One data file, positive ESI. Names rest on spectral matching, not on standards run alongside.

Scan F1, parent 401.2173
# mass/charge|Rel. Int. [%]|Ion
83.0494|6|C5H7O+
101.0599|29|C5H9O2+
111.0442|56|C6H7O2+
129.0547|61|C6H9O3+
147.0654|37|C6H11O4+
183.1020|25|C10H15O3+
201.1124|100|C10H17O4+
255.1599|6|C14H23O4+
329.1602|5|C16H25O7+ (loss of C4H8O)
401.2151|5|C20H33O8+ (precursor)
Call: Ion formula C20H33O8+; adduct and structure open. Likely class: Carboxylic acids and derivatives. (p = 1.00). It comes off at 0.1 min.

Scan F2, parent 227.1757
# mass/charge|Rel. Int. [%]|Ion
83.0859|3|
90.9768|4|
96.0808|3|
100.1122|100|C6H14N+
107.0858|3|
114.0918|3|
126.0553|3|
209.1653|30|C12H21N2O+ (loss of H2O)
227.1759|63|C12H23N2O2+ (precursor)
Call: Ion formula C12H23N2O2+; adduct and structure open. (p = 1.00). It comes off at 0.5 min.

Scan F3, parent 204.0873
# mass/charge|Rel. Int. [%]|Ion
84.0447|18|C4H6NO+
85.0287|4|
96.0446|12|C5H6NO+
97.0286|7|C5H5O2+
98.0602|12|C5H8NO+
109.0286|5|C6H5O2+ (loss of C2H9NO3)
126.0552|49|C6H8NO2+ (loss of C2H6O3)
127.0391|4|C6H7O3+ (loss of C2H7NO2)
138.0552|100|C7H8NO2+ (loss of CH6O3)
144.0658|45|C6H10NO3+ (loss of C2H4O2)
168.0658|13|C8H10NO3+ (loss of 2 H2O)
186.0763|10|C8H12NO4+ (loss of H2O)
204.0859|4|C8H14NO5+ (precursor)
Call: Putatively N-acetylglucosamine (C8H15NO6, [M+H-H2O]+): C1(CO)OC(O)C(NC(C)=O)C(O)C1O Could also be N-Acetyl-D-Mannosamine (CC(O)=NC(C=O)C(O)C(O)C(O)CO). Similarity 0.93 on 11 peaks. It comes off at 0.6 min.

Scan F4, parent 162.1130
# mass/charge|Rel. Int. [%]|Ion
80.0499|8|C5H6N+ (loss of C2H10O3)
84.0446|44|C4H6NO+ (loss of C3H10O2)
85.0287|10|C4H5O2+ (loss of C3H11NO)
85.0651|15|C5H9O+ (loss of C2H7NO2)
86.0604|7|C4H8NO+ (loss of C3H8O2)
88.0395|12|C3H6NO2+ (loss of C4H10O)
98.0602|14|C5H8NO+ (loss of C2H8O2)
100.0758|11|C5H10NO+ (loss of C2H6O2)
102.0552|42|C4H8NO2+ (loss of C3H8O)
102.0916|10|C5H12NO+ (loss of C2H4O2)
103.0392|22|C4H7O3+ (loss of C3H9N)
116.0708|25|C5H10NO2+ (loss of C2H6O)
118.0865|15|C5H12NO2+ (loss of C2H4O)
127.0756|10|C7H11O2+ (loss of H2O + NH3)
130.0498|9|
144.0657|19|
144.1021|9|C7H14NO2+ (loss of H2O)
162.1132|100|C7H16NO3+ (precursor)
Call: Ion formula C7H16NO3+; adduct and structure open. (p = 0.98). It comes off at 0.7 min.

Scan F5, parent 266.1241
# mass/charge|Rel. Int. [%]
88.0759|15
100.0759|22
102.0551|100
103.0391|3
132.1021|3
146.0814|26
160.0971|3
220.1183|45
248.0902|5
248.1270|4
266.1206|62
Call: No confident match or formula. It comes off at 0.7 min.

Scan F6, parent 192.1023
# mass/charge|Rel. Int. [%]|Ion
86.0602|3|C4H8NO+
91.0542|3|C7H7+
100.0757|2|C5H10NO+ (loss of C6H4O)
116.0706|3|C5H10NO2+ (loss of C6H4)
118.0864|3|
119.0493|51|C8H7O+ (loss of C3H7NO)
133.0649|4|C9H9O+ (loss of C2H5NO)
134.0964|2|C9H12N+ (loss of C2H2O2)
146.0965|3|C10H12N+ (loss of CH2O2)
147.0442|11|C9H7O2+ (loss of C2H7N)
148.1121|3|C10H14N+ (loss of CO2)
149.0599|6|C9H9O2+ (loss of C2H5N)
160.0871|3|
165.0549|30|
174.0911|8|C11H12NO+ (loss of H2O)
174.1279|9|
177.1150|2|
192.1022|100|C11H14NO2+ (precursor)
Call: Ion formula C11H14NO2+; adduct and structure open. (p = 1.00). It comes off at 0.7 min.

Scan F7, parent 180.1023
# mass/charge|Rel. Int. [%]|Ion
135.0442|100|C8H7O2+ (loss of C2H7N)
162.0916|7|C10H12NO+ (loss of H2O)
180.1022|49|C10H14NO2+ (precursor)
Call: Ion formula C10H14NO2+; adduct and structure open. (p = 1.00). It comes off at 0.7 min.

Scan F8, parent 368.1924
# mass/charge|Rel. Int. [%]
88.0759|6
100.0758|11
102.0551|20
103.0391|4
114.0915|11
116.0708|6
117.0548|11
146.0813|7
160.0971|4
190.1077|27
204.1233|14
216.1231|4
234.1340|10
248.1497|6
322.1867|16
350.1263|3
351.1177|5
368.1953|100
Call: Unknown. It comes off at 0.7 min.

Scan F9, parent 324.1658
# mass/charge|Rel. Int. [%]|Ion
88.0759|11|C4H10NO+
100.0759|39|C5H10NO+
102.0552|91|C4H8NO2+
103.0390|6|C4H7O3+
116.0708|100|C5H10NO2+
117.0548|14|C5H9O3+
121.0287|7|C7H5O2+
130.0501|6|C5H8NO3+
136.0619|6|
138.1279|18|C9H16N+
146.0814|19|C6H12NO3+
160.0972|10|C7H14NO3+
190.1078|15|C8H16NO4+
204.1231|11|C9H18NO4+
278.1606|57|C12H24NO6+ (loss of CH2O2)
306.0998|7|
306.1549|24|C13H24NO7+ (loss of H2O)
307.1292|11|
Call: Tentative composition C13H26NO8+. (p = 0.82). It comes off at 0.7 min.

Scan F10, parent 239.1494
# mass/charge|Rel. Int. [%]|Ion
75.0444|21|C3H7O2+
83.0130|11|C4H3O2+
84.0809|3|
89.0599|62|C4H9O2+
101.0235|11|C4H5O3+
115.0391|100|C5H7O3+
129.0548|12|C6H9O3+
133.0861|28|C6H13O3+
175.0606|6|
221.1295|3|
Call: Ion C10H23O6+, likely [M+H]+ of C10H22O6; structure open. (p = 0.96). It comes off at 0.7 min.

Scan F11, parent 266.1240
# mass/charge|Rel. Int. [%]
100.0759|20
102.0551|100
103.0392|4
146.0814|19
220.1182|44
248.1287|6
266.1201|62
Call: Not annotated. It comes off at 0.8 min.

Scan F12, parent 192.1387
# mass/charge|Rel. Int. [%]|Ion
100.0758|4|C5H10NO+ (loss of C7H8)
119.0493|61|C8H7O+ (loss of C4H11N)
165.0549|4|
192.1384|100|C12H18NO+ (precursor)
Call: Ion formula C12H18NO+; adduct and structure open. (p = 1.00). It comes off at 0.8 min.

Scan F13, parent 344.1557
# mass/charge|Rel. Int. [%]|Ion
75.0444|10|C3H7O2+
85.0286|39|C4H5O2+
87.0443|100|C4H7O2+
89.0599|9|C4H9O2+
97.0286|82|C5H5O2+
99.0442|9|C5H7O2+
109.0287|23|C6H5O2+
111.0442|10|C6H7O2+
115.0392|15|C5H7O3+
127.0392|68|C6H7O3+
129.0547|12|C6H9O3+
133.0497|12|C5H9O4+
145.0498|26|C6H9O4+
159.0658|8|C7H11O4+
223.0604|13|
273.0961|7|
292.9272|9|
344.1526|28|C12H26NO10+ (precursor)
Call: Ion C12H26NO10+, likely [M+NH4]+ of C12H22O10; structure open. (p = 1.00). It comes off at 0.8 min.

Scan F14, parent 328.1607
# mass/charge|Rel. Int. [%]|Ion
75.0444|100|C3H7O2+
83.0494|12|C5H7O+
85.0287|34|C4H5O2+
87.0443|12|C4H7O2+
97.0286|9|C5H5O2+
99.0442|7|C5H7O2+
101.0598|14|C5H9O2+
103.0392|23|C4H7O3+
111.0442|17|C6H7O2+
113.0600|4|C6H9O2+
127.0392|8|C6H7O3+
129.0548|25|C6H9O3+
147.0654|12|C6H11O4+
155.0345|4|
183.0651|8|C9H11O4+
239.0909|4|
265.1288|4|
293.1252|5|
Call: Ion C12H26NO9+, likely [M+NH4]+ of C12H22O9; structure open. (p = 0.99). It comes off at 0.8 min.

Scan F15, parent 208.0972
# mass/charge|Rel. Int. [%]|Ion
81.0338|9|C5H5O+
85.0286|6|C4H5O2+
87.0442|5|C4H7O2+
88.0759|17|C4H10NO+
95.0493|5|C6H7O+
97.0286|6|C5H5O2+
99.0442|27|C5H7O2+
111.0441|6|C6H7O2+ (loss of C5H7NO)
113.0599|6|C6H9O2+ (loss of C5H5NO)
141.0548|8|C7H9O3+ (loss of C4H5N)
144.0657|4|C6H10NO3+ (loss of C5H4)
159.0657|7|
163.0392|100|C9H7O3+ (loss of C2H7N)
166.8666|9|
173.0812|8|
190.0862|12|C11H12NO2+ (loss of H2O)
190.1225|10|
208.0966|69|C11H14NO3+ (precursor)
Call: Ion formula C11H14NO3+; adduct and structure open. (p = 1.00). It comes off at 0.8 min.
Possible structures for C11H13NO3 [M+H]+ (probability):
- N-acetylphenylalanine, CC(=O)NC(Cc1ccccc1)C(=O)O 12%
- something else 88%

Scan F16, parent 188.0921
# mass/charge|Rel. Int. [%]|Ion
82.0655|10|C5H8N+
83.0495|26|C5H7O+
84.0447|52|C4H6NO+
85.0287|9|C4H5O2+
86.0604|13|C4H8NO+
98.0602|7|C5H8NO+ (loss of C3H6O3)
100.0760|9|C5H10NO+ (loss of C3H4O3)
110.0602|15|C6H8NO+ (loss of C2H6O3)
111.0443|56|C6H7O2+ (loss of C2H7NO2)
114.0553|17|C5H8NO2+ (loss of C3H6O2)
126.0552|55|C6H8NO2+ (loss of C2H6O2)
128.0708|100|C6H10NO2+ (loss of C2H4O2)
142.0499|9|C6H8NO3+ (loss of C2H6O)
142.0866|19|C7H12NO2+ (loss of CH2O2)
146.0814|19|C6H12NO3+ (loss of C2H2O)
152.0708|9|C8H10NO2+ (loss of 2 H2O)
170.0815|48|C8H12NO3+ (loss of H2O)
188.0920|28|C8H14NO4+ (precursor)
Call: Ion formula C8H14NO4+; adduct and structure open. Likely class: Organooxygen compounds. (p = 1.00). It comes off at 0.8 min.

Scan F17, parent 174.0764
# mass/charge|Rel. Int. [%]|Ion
86.0603|17|C4H8NO+ (loss of C3H4O3)
88.0760|8|C4H10NO+ (loss of C3H2O3)
96.0445|15|C5H6NO+ (loss of C2H6O3)
98.0602|4|C5H8NO+ (loss of C2H4O3)
100.0395|15|C4H6NO2+ (loss of C3H6O2)
113.9638|9|
114.0552|27|C5H8NO2+ (loss of C2H4O2)
114.0915|4|
128.0708|100|C6H10NO2+ (loss of CH2O2)
128.9511|4|
129.9532|6|
132.0658|66|C5H10NO3+ (loss of C2H2O)
142.0502|21|C6H8NO3+ (loss of CH4O)
146.0599|4|
147.9636|4|
156.0658|33|C7H10NO3+ (loss of H2O)
174.0767|17|C7H12NO4+ (precursor)
Call: Ion C7H12NO4+, likely [M+H]+ of C7H11NO4; structure open. (p = 0.98). It comes off at 0.9 min.

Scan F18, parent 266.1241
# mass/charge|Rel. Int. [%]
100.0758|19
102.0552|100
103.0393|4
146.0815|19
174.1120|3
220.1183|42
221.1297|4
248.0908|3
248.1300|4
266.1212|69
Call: Unassigned. It comes off at 0.9 min.

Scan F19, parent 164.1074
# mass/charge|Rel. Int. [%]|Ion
87.0443|5|
91.0544|22|C7H7+ (loss of C3H7NO)
119.0494|100|C8H7O+ (loss of C2H7N)
121.0650|4|C8H9O+ (loss of C2H5N)
137.0600|37|
164.1072|57|C10H14NO+ (precursor)
Call: Ion formula C10H14NO+; adduct and structure open. (p = 1.00). It comes off at 0.9 min.
Possible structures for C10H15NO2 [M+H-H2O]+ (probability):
- N,N-Dimethyldopamine, CN(C)CCc1ccc(O)c(O)c1 20%
- something else 80%

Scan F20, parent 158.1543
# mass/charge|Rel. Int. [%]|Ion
81.0701|2|C6H9+ (loss of C3H11NO)
84.0810|1|
85.0650|1|
97.0078|1|
98.0602|2|
98.0966|17|C6H12N+ (loss of C3H8O)
106.9921|2|
112.0759|1|
125.0028|3|
140.0707|1|
140.1436|19|C9H18N+ (loss of H2O)
158.1543|100|C9H20NO+ (precursor)
Call: Ion C9H20NO+, likely [M+H]+ of C9H19NO; structure open. (p = 0.97). It comes off at 0.9 min.

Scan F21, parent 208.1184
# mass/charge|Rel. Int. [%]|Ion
81.0338|5|C5H5O+
85.0286|3|C4H5O2+
87.0442|2|C4H7O2+
88.0759|30|C4H10NO+
97.0286|3|C5H5O2+
99.0442|13|C5H7O2+
103.0391|5|C4H7O3+
111.0443|4|C6H7O2+ (loss of C2H11NO3)
113.0599|3|C6H9O2+ (loss of C2H9NO3)
127.0392|3|C6H7O3+ (loss of C2H11NO2)
141.0549|4|C7H9O3+ (loss of CH9NO2)
159.0657|4|C7H11O4+ (loss of CH7NO)
163.0392|20|
173.0813|4|C8H13O4+ (loss of H2O + NH3)
181.0499|7|
190.0860|3|
190.1226|3|
208.1173|100|C8H18NO5+ (precursor)
Call: Ion formula C8H18NO5+; adduct and structure open. Another ion of the same compound would help confirm this. (p = 0.96). It comes off at 0.9 min.

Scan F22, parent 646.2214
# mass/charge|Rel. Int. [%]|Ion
84.0447|51|C4H6NO+
102.0551|36|C4H8NO2+
130.0501|100|C5H8NO3+
147.0765|46|C5H11N2O3+
150.0553|25|C8H8NO2+
168.0658|86|C8H10NO3+
195.0770|23|C9H11N2O3+
196.0606|48|C9H10NO4+
213.0874|46|C9H13N2O4+
241.0822|87|C10H13N2O5+
259.0929|61|C10H15N2O6+
276.1193|15|C10H18N3O6+
325.1036|20|C14H17N2O7+
342.1295|30|C14H20N3O7+
388.1369|17|
582.2048|25|C24H32N5O12+ (loss of CH2O2 + H2O)
600.2153|22|C24H34N5O13+ (loss of CH2O2)
628.2108|32|C25H34N5O14+ (loss of H2O)
Call: Ion C25H36N5O15+, likely [M+H]+ of C25H35N5O15; structure open. Likely class: Carboxylic acids and derivatives. (p = 0.95). It comes off at 1.0 min.

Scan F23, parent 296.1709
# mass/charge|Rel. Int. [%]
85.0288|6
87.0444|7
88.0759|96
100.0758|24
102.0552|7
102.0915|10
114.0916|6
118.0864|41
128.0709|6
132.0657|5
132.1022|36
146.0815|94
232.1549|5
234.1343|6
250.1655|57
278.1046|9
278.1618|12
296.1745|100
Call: Unassigned. It comes off at 1.0 min.

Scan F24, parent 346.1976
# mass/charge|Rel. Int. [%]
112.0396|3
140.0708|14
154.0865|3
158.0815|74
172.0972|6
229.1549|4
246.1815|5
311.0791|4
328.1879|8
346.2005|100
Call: Unassigned. It comes off at 1.0 min.

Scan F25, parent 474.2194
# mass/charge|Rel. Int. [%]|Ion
75.0444|100|C3H7O2+
81.0338|7|C5H5O+
83.0494|14|C5H7O+
85.0286|26|C4H5O2+
97.0286|8|C5H5O2+
101.0599|12|C5H9O2+
111.0442|19|C6H7O2+
113.0599|8|C6H9O2+
127.0392|8|C6H7O3+
129.0548|24|C6H9O3+
147.0654|10|C6H11O4+
159.0656|6|C7H11O4+
183.0660|9|C9H11O4+
257.1022|7|C12H17O6+
293.1237|20|C12H21O8+
393.0760|6|
421.1189|8|
439.0769|8|
Call: Ion C18H36NO13+, likely [M+NH4]+ of C18H32O13; structure open. (p = 0.98). It comes off at 1.0 min.

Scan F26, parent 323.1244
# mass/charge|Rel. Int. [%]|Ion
95.0493|3|C6H7O+
109.0650|3|C7H9O+
138.0553|4|C7H8NO2+
160.0607|8|C6H10NO4+
259.1104|7|
260.0917|5|C14H14NO4+ (loss of CH5NO2)
261.1238|5|C14H17N2O3+ (loss of CH2O3)
263.1029|5|C13H15N2O4+ (loss of C2H4O2)
277.1184|12|C14H17N2O4+ (loss of CH2O2)
279.1355|4|
287.1024|9|C15H15N2O4+ (loss of 2 H2O)
288.0865|4|C15H14NO5+ (loss of H2O + NH3)
305.0767|4|
305.1139|38|C15H17N2O5+ (loss of H2O)
305.1504|12|
306.0953|7|
306.1430|4|
323.1249|100|C15H19N2O6+ (precursor)
Call: Ion formula C15H19N2O6+; adduct and structure open. (p = 0.99). It comes off at 1.2 min.

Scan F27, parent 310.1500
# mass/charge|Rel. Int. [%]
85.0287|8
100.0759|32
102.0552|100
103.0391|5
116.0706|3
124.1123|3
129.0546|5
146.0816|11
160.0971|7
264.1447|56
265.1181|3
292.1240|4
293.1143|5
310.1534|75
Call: Unassigned. It comes off at 1.3 min.

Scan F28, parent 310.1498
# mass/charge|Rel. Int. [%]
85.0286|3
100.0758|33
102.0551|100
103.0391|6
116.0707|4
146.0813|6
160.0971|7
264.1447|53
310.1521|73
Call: No annotation. It comes off at 1.4 min.

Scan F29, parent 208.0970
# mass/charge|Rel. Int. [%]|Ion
149.0602|3|
162.0915|3|
163.0392|100|C9H7O3+ (loss of C2H7N)
181.0496|3|
190.0859|7|C11H12NO2+ (loss of H2O)
190.1225|6|
208.0974|57|C11H14NO3+ (precursor)
Call: Ion formula C11H14NO3+; adduct and structure open. (p = 0.99). It comes off at 1.5 min.

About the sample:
Source given for the study: environmental samples
Instrument: Q Exactive
Study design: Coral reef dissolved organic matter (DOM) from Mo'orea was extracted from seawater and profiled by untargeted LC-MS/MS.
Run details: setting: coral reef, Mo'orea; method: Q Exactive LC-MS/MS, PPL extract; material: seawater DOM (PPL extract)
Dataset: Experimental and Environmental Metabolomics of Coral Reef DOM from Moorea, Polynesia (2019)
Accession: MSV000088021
